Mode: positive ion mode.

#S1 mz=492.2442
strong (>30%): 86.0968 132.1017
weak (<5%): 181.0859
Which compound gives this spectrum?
Formula only (level 4): ion C22H38NO11+; adduct uncertain. Observed at 1.9 min.

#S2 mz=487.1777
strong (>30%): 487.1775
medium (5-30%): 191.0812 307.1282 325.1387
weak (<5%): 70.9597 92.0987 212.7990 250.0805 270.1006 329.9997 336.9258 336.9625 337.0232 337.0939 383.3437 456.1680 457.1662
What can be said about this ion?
No confident match or formula. Observed at 3.2 min.

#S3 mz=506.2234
strong (>30%): 131.0490 [C9H7O+] 163.0750 [C10H11O2+]
medium (5-30%): 71.0498 [C4H7O+] 85.0288 [C4H5O2+] 129.0544 [C6H9O3+] 147.0647 [C6H11O4+]
weak (<5%): 103.0546 164.0912 [C6H14NO4+] 336.9194 336.9562 341.3005
Best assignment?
Likely formula C22H32O12 ([M+NH4]+, ion C22H36NO12+). Confidence 0.99. Observed at 3.4 min.
Candidates for C22H32O12 [M+NH4]+, with the chance of each: COc1cc(C=CCO)ccc1OC1OC(COC2OC(C)C(O)C(O)C2O)C(O)C(O)C1O (19%); none of these (81%)

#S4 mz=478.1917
strong (>30%): 85.0288 [C4H5O2+] 137.0594 [C8H9O2+] 145.0492 177.0539 [C10H9O3+]
medium (5-30%): 97.0287 [C5H5O2+] 97.0848 109.0286 [C6H5O2+] 127.0387 [C6H7O3+] 163.0601 [C6H11O5+] 218.1236 256.1857 336.8969 336.9302 336.9676
What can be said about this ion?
Likely formula C20H28O12 ([M+NH4]+, ion C20H32NO12+). Class: Organooxygen compounds. Confidence 0.97. Observed at 3.8 min.
Candidates for C20H28O12 [M+NH4]+, with the chance of each: CC(=O)c1ccc(OC2OC(COC3OC(CO)C(O)C(O)C3O)C(O)C(O)C2O)cc1 (9%); C=Cc1ccc(OC2OC(COC3OC(CO)C(O)C(O)C3O)C(O)C(O)C2O)c(O)c1 (in silico) (3%); none of these (88%)

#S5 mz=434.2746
strong (>30%): 201.1635 [C15H21+] 219.1740 [C15H23O+]
medium (5-30%): 119.0856 [C9H11+] 131.0856 [C10H11+] 145.1010 [C11H13+] 159.1166 [C12H15+] 207.1741 [C14H23O+] 237.1846 [C15H25O2+] 336.9098 363.2161 [C21H31O5+ (loss of H9NO3)]
weak (<5%): 90.9829 95.0857 107.0858 [C8H11+] 109.1014 111.0012 121.1014 125.0953 147.1172 [C11H15+] 189.1640 [C14H21+] 191.1792 [C14H23+] 203.1792 [C15H23+] 212.0626 305.7934 336.8763 336.9460 345.2030 351.0665 393.0884
What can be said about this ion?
Likely formula C21H36O8 ([M+NH4]+, ion C21H40NO8+). Confidence 0.99. Observed at 3.8 min.

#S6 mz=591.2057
strong (>30%): 429.1512 [C21H26NaO8+] 591.2057 [C27H36NaO13+ precursor]
medium (5-30%): 205.0478 [C9H10NaO4+]
weak (<5%): 54.0029 60.0185 77.9204 94.9773 255.3086 336.8567 336.8910 359.4219 381.1155 [C16H22NaO9+] 395.1317 411.1336
What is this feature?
Likely formula C27H36O13 ([M+Na]+, ion C27H36NaO13+). Confidence 0.96. Observed at 3.8 min.

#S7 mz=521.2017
strong (>30%): 131.0490 [C9H7O+] 163.0751 [C10H11O2+]
medium (5-30%): 103.0545 [C8H7+] 161.0595 [C10H9O2+]
weak (<5%): 133.0645 137.0595 [C8H9O2+] 187.0749
Identity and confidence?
The ion is C26H33O11+. Confidence 1.00. Observed at 3.8 min.

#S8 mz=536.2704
strong (>30%): 149.0959 [C10H13O+] 167.1065 [C10H15O2+]
medium (5-30%): 189.1271 [C13H17O+] 207.1387 [C13H19O2+] 225.1478 [C13H21O3+]
weak (<5%): 85.0290 97.0289 115.0392 121.1013 127.0388 [C6H7O3+] 133.0491 [C5H9O4+] 145.0494 213.1123 [C11H17O4+] 299.0609 316.8026 329.1597 [C16H25O7+]
What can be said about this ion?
Likely formula C24H38O12 ([M+NH4]+, ion C24H42NO12+). Confidence 0.99. Observed at 4.0 min.
Candidates for C24H38O12 [M+NH4]+, with the chance of each: CC(=O)C=CC12OC1(C)CC(OC1OC(COC3OCC(O)(CO)C3O)C(O)C(O)C1O)CC2(C)C (7%); CC(=O)C=C=C1C(C)(C)CC(O)CC1(C)OC1OC(COC2OCC(O)(CO)C2O)C(O)C(O)C1O (5%); none of these (88%)

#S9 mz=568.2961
strong (>30%): 209.1533 [C13H21O2+] 227.1637 [C13H23O3+]
medium (5-30%): 85.0288 [C4H5O2+] 133.1011 [C10H13+] 145.0493 153.0909 [C9H13O2+] 191.1426 [C13H19O+]
weak (<5%): 97.0288 99.0442 127.0389 [C6H7O3+] 147.1168 [C11H15+] 163.0599 165.1276 171.1017 173.1323 336.9532
Best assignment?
Likely formula C25H42O13 ([M+NH4]+, ion C25H46NO13+). Confidence 0.99. Observed at 4.1 min.

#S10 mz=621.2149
strong (>30%): 621.2141 [C28H38NaO14+ precursor]
medium (5-30%): 205.0465 [C9H10NaO4+] 232.0701 [C11H13NaO4+•] 249.0722 [C11H14NaO5+] 381.1148 [C16H22NaO9+] 395.1308 [C17H24NaO9+] 459.1615 [C22H28NaO9+]
weak (<5%): 60.9997 176.1606 185.0417 249.0942 367.1016 393.1161 411.1268 429.1509 [C21H26NaO8+] 591.2021 [C27H36NaO13+ (loss of CH2O)]
Annotation?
Likely formula C28H38O14 ([M+Na]+, ion C28H38NaO14+). Class: Lignan glycosides. Confidence 0.99. Observed at 4.2 min.
Candidates for C28H38O14 [M+Na]+, with the chance of each: COc1cc(C=CCO)cc(OC)c1OC(CO)C(O)c1cc(OC)c(OC2OC(CO)C(O)C(O)C2O)c(OC)c1 (44%); COc1cc(C(O)C(COC2OC(CO)C(O)C(O)C2O)Oc2c(OC)cc(CC=CO)cc2OC)cc(OC)c1O (4%); COc1cc(OC(CO)C(O)c2cc(OC)c(OC3OC(CO)C(O)C(O)C3O)c(OC)c2)c(OC)cc1C=CCO (4%); none of these (48%)

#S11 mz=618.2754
strong (>30%): 167.0700 [C9H11O3+] 193.0856 [C11H13O3+] 209.0805 [C11H13O4+] 211.0961 [C11H15O4+]
medium (5-30%): 177.0541 [C10H9O3+] 181.0852 [C10H13O3+] 227.0911 [C11H15O5+] 618.2826
weak (<5%): 149.0598 161.0598 183.0646 195.1015 [C11H15O3+] 587.3796
Which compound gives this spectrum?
Likely formula C28H40O14 ([M+NH4]+, ion C28H44NO14+). Class: Lignan glycosides. Confidence 0.99. Observed at 4.2 min.
Candidates for C28H40O14 [M+NH4]+, with the chance of each: COc1cc(C(OC2OC(CO)C(O)C(O)C2O)C(CO)Oc2c(OC)cc(CCCO)cc2OC)cc(OC)c1O (in silico) (6%); COc1cc(CCCO)cc(OC)c1OC(CO)C(O)c1cc(OC)c(OC2OC(CO)C(O)C(O)C2O)c(OC)c1 (in silico) (4%); COc1cc(C(O)C(COC2OC(CO)C(O)C(O)C2O)Oc2c(OC)cc(CCCO)cc2OC)cc(OC)c1O (in silico) (3%); none of these (87%)

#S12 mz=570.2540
strong (>30%): 175.0751 [C11H11O2+] 193.0856 [C11H13O3+] 219.1012 [C13H15O3+]
medium (5-30%): 167.0701 [C9H11O3+] 167.1427 [C11H19O+] 201.0907 [C13H13O2+] 211.1691 [C13H23O2+] 355.1532
weak (<5%): 85.0288 145.0493 149.1322 161.0594 181.0489 189.0910 193.1581 336.9865 337.0186 373.1641
Identity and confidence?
Likely formula C27H36O12 ([M+NH4]+, ion C27H40NO12+). Confidence 0.96. Observed at 4.2 min.

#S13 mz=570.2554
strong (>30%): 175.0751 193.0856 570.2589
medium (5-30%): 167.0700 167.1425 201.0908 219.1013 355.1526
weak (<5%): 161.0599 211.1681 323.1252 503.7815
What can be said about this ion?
No confident match or formula. Observed at 4.3 min.

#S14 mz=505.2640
strong (>30%): 175.1479 [C13H19+]
medium (5-30%): 87.0445 [C4H7O2+] 97.0287 [C5H5O2+] 115.0390 [C5H7O3+] 119.0856 [C9H11+] 133.0495 [C5H9O4+] 133.1010 [C10H13+] 193.1584 [C13H21O+] 211.1690 [C13H23O2+]
weak (<5%): 69.0341 81.0703 85.0289 95.0857 135.1164 137.0596
What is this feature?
The ion is C24H41O11+. Confidence 0.98. Observed at 4.3 min.

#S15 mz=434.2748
strong (>30%): 201.1633 [C15H21+] 219.1739 [C15H23O+]
medium (5-30%): 145.1007 [C11H13+] 159.1166 [C12H15+] 161.1322 [C12H17+] 203.1790 [C15H23+]
weak (<5%): 85.0288 95.0856 105.0702 119.0855 123.1165 131.0851 145.0496 173.1321 179.1425 191.1792 237.1839 336.9766 337.0106 381.2253 [C21H33O6+ (loss of 2 H2O + NH3)]
What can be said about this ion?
Likely formula C21H36O8 ([M+NH4]+, ion C21H40NO8+). Confidence 0.94. Observed at 4.3 min.

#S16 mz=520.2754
strong (>30%): 173.1322 [C13H17+]
medium (5-30%): 115.0391 [C5H7O3+] 131.0856 [C10H11+] 133.0494 [C5H9O4+] 147.1167 [C11H15+] 191.1428 [C13H19O+]
weak (<5%): 69.0341 87.0445 97.0287 [C5H5O2+] 119.0855 145.1010 150.0758 [C5H12NO4+] 158.1088
What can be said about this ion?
The ion is C24H42NO11+. Confidence 1.00. Observed at 4.4 min.

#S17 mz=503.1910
strong (>30%): 137.0595 [C8H9O2+] 175.0751 [C11H11O2+] 311.1271 [C19H19O4+]
medium (5-30%): 85.0288 [C4H5O2+] 161.0594 [C10H9O2+] 187.0751 [C12H11O2+] 199.0751 [C13H11O2+] 251.1062 [C17H15O2+] 279.1012 [C18H15O3+] 291.1009 [C19H15O3+] 323.1274 [C20H19O4+]
weak (<5%): 127.0391 149.0593 219.0802 247.0754 259.0746 263.1059 292.1085 295.1327
Which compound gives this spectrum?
The ion is C26H31O10+. Confidence 1.00. Observed at 4.4 min.

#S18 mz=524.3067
strong (>30%): 115.0391 [C5H7O3+] 133.0494 [C5H9O4+] 177.1635 [C13H21+]
medium (5-30%): 69.0341 [C4H5O+] 85.0288 [C4H5O2+] 87.0445 [C4H7O2+] 95.0859 [C7H11+] 97.0287 [C5H5O2+] 107.0858 [C8H11+] 121.1012 [C9H13+] 127.0389 [C6H7O3+] 135.1168 [C10H15+] 137.1323 [C10H17+] 145.0493 150.0757 [C5H12NO4+] 195.1740 [C13H23O+] 213.1844 [C13H25O2+]
weak (<5%): 81.0704 [C6H9+] 97.1016 123.1167 149.1321 163.0601 [C6H11O5+] 241.0701 [C11H13O6+] 259.0809 [C11H15O7+] 277.0919 [C11H17O8+] 295.1014 [C11H19O9+]
Which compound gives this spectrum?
[M+NH4]+ of C24H42O11; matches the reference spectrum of C1(C)CC(OC2OC(COC3OCC(O)(CO)C3O)C(O)C(O)C2O)CC(C)(C)C1C=CC(C)O. Regioisomers cannot be ruled out by MS2. Observed at 4.4 min.

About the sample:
Organism or sample type: Pachypodium succulentum
MS platform: Orbitrap Fusion
Material: stem
Setting: botanical garden, adult live plants
Dataset: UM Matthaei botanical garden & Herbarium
Tags: Plant peptides
MassIVE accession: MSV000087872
